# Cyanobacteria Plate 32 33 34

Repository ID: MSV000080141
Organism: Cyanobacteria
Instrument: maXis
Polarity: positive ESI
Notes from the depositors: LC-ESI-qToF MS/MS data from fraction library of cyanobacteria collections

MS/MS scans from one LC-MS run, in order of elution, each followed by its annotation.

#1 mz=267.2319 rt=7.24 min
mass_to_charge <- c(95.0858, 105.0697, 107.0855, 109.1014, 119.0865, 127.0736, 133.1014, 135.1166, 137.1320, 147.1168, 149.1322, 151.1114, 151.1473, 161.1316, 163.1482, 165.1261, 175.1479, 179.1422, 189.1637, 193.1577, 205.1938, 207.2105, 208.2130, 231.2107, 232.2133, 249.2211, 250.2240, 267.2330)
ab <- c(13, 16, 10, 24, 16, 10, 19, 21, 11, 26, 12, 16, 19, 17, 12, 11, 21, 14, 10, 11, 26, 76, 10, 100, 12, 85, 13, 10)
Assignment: The ion is C17H31O2+.
Chance of each structure for C17H30O2 [M+H]+: 5-[(E)-tridec-4-enyl]oxolan-2-one, CCCCCCCCC=CCCCC1CCC(=O)O1, p=0.29; other, p=0.71
Peaks: 267.2330: C17H31O2+ (precursor); 249.2211: C17H29O+ loss of H2O; 231.2107: C17H27+ loss of 2 H2O; 207.2105: C15H27+ loss of C2H4O2; 205.1938: C15H25+ loss of C2H6O2; 193.1577: C13H21O+ loss of C4H10O; 189.1637: C14H21+ loss of C3H10O2; 179.1422: C12H19O+ loss of C5H12O; 163.1482: C12H19+; 151.1473: C11H19+; 151.1114: C10H15O+; 149.1322: C11H17+; 137.1320: C10H17+; 135.1166: C10H15+; 133.1014: C10H13+; 119.0865: C9H11+; 109.1014: C8H13+; 107.0855: C8H11+; 105.0697: C8H9+; 95.0858: C7H11+

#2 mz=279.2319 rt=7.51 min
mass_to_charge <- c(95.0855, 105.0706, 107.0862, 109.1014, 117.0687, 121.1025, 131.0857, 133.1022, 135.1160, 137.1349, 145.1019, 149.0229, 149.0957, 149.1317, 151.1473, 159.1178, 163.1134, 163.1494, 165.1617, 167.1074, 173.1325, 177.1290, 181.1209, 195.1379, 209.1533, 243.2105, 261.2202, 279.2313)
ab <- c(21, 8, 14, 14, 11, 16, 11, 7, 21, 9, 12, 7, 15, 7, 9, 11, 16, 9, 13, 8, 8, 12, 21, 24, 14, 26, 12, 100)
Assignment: The ion is C18H31O2+.
Peaks: 279.2313: C18H31O2+ (precursor); 261.2202: C18H29O+ loss of H2O; 243.2105: C18H27+ loss of 2 H2O; 209.1533: C13H21O2+ loss of C5H10; 195.1379: C12H19O2+ loss of C6H12; 167.1074: C10H15O2+; 151.1473: C11H19+; 149.1317: C11H17+; 149.0957: C10H13O+; 145.1019: C11H13+; 135.1160: C10H15+; 133.1022: C10H13+; 131.0857: C10H11+; 109.1014: C8H13+; 107.0862: C8H11+; 105.0706: C8H9+; 95.0855: C7H11+

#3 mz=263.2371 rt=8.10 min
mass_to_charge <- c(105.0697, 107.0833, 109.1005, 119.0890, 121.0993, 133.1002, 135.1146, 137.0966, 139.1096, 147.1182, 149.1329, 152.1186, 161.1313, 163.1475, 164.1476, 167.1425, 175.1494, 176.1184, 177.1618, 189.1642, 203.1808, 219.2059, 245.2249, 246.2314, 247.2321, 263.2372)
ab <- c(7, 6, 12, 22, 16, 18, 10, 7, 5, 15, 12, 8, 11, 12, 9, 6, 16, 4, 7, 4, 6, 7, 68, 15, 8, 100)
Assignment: The ion is C18H31O+. Another ion of the same compound would help confirm this.
Peaks: 263.2372: C18H31O+ (precursor); 245.2249: C18H29+ loss of H2O; 189.1642: C14H21+ loss of C4H10O; 167.1425: C11H19O+ loss of C7H12; 163.1475: C12H19+; 161.1313: C12H17+; 149.1329: C11H17+; 137.0966: C9H13O+; 133.1002: C10H13+; 109.1005: C8H13+; 105.0697: C8H9+

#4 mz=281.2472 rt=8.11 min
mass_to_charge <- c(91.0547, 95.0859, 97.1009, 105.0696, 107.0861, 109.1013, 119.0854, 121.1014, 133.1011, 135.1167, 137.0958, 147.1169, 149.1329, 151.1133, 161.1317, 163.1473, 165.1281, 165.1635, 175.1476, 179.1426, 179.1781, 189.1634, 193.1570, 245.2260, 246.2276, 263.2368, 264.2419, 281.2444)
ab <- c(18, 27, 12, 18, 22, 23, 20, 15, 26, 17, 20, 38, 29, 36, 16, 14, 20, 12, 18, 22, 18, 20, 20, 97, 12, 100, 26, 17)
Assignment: The ion is C18H33O2+. Class: Fatty Acyls.
Peaks: 281.2444: C18H33O2+ (precursor); 263.2368: C18H31O+ loss of H2O; 245.2260: C18H29+ loss of 2 H2O; 179.1781: C13H23+; 179.1426: C12H19O+; 165.1635: C12H21+; 165.1281: C11H17O+; 163.1473: C12H19+; 149.1329: C11H17+; 147.1169: C11H15+; 137.0958: C9H13O+; 135.1167: C10H15+; 133.1011: C10H13+; 121.1014: C9H13+; 119.0854: C9H11+; 109.1013: C8H13+; 107.0861: C8H11+; 105.0696: C8H9+; 97.1009: C7H13+; 95.0859: C7H11+; 91.0547: C7H7+
